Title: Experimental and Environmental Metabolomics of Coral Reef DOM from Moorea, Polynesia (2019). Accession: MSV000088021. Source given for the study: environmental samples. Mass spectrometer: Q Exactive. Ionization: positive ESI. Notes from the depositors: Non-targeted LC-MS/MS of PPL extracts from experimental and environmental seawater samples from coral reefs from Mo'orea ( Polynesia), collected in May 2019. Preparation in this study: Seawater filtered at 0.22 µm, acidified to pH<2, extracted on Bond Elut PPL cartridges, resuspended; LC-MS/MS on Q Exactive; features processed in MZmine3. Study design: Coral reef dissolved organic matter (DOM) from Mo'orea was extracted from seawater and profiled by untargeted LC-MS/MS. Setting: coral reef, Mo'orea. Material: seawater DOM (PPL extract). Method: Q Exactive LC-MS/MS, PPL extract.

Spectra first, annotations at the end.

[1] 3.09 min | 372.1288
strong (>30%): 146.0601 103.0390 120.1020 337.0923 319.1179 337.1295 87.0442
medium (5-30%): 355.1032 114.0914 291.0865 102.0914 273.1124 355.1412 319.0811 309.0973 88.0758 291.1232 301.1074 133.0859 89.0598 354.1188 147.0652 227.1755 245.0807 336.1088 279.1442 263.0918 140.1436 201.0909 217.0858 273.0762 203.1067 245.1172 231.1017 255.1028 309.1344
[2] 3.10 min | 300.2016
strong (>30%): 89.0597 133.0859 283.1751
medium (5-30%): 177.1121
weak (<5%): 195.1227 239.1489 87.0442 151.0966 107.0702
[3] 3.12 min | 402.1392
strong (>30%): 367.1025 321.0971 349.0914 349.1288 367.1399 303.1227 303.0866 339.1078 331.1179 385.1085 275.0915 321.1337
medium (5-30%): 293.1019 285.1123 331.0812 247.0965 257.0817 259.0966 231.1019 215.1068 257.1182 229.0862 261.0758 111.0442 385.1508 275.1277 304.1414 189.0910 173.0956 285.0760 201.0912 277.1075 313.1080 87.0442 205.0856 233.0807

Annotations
1 (372.1288): Best ion formula, uncertain: C16H22NO9+. This ion alone may not settle the call. Estimated probability 0.77.
Peaks: 87.0442 C4H7O2+; 88.0758 C4H10NO+; 89.0598 C4H9O2+; 102.0914 C5H12NO+; 103.0390 C4H7O3+; 114.0914 C6H12NO+; 120.1020 C5H14NO2+; 133.0859 C6H13O3+; 140.1436 C9H18N+; 146.0601 C9H8NO+; 201.0909 C13H13O2+; 203.1067 C13H15O2+; 217.0858 C13H13O3+; 231.1017 C14H15O3+; 245.0807 C14H13O4+; 245.1172 C15H17O3+; 263.0918 C14H15O5+; 273.0762 C15H13O5+ loss of CH9NO4; 291.0865 C15H15O6+ loss of CH7NO3; 309.0973 C15H17O7+ loss of CH5NO2; 319.0811 C16H15O7+ loss of 2 H2O + NH3; 336.1088 C16H18NO7+ loss of 2 H2O; 337.0923 C16H17O8+ loss of H2O + NH3; 354.1188 C16H20NO8+ loss of H2O; 355.1032 C16H19O9+ loss of NH3
2 (300.2016): Hexaethylene glycol, OCCOCCOCCOCCOCCOCCO; C12H26O7, [M+NH4]+. No standard was run. Estimated probability 0.95.
Peaks: 89.0597 C4H9O2+ from *CCOCCO; 133.0859 C6H13O3+ from *CCOCCOCCO; 283.1751 C12H27O7+ loss of NH3
Possible structures for C12H26O7 [M+NH4]+ (probability): Hexaethylene glycol, OCCOCCOCCOCCOCCOCCO, p=95%; something else, p=5%
3 (402.1392): Likely formula C17H20O10 ([M+NH4]+, ion C17H24NO10+).
Peaks: 87.0442 C4H7O2+; 111.0442 C6H7O2+; 173.0956 C12H13O+; 189.0910 C12H13O2+; 201.0912 C13H13O2+; 205.0856 C12H13O3+; 215.1068 C14H15O2+; 229.0862 C14H13O3+; 231.1019 C14H15O3+; 233.0807 C13H13O4+; 247.0965 C14H15O4+; 257.0817 C15H13O4+; 257.1182 C16H17O3+; 259.0966 C15H15O4+; 261.0758 C14H13O5+; 275.0915 C15H15O5+; 275.1277 C16H19O4+; 277.1075 C15H17O5+; 285.0760 C16H13O5+; 293.1019 C15H17O6+; 303.0866 C16H15O6+ loss of CH9NO4; 321.0971 C16H17O7+ loss of CH7NO3; 331.0812 C17H15O7+ loss of H9NO3; 339.1078 C16H19O8+ loss of CH5NO2; 349.0914 C17H17O8+ loss of 2 H2O + NH3; 367.1025 C17H19O9+ loss of H2O + NH3
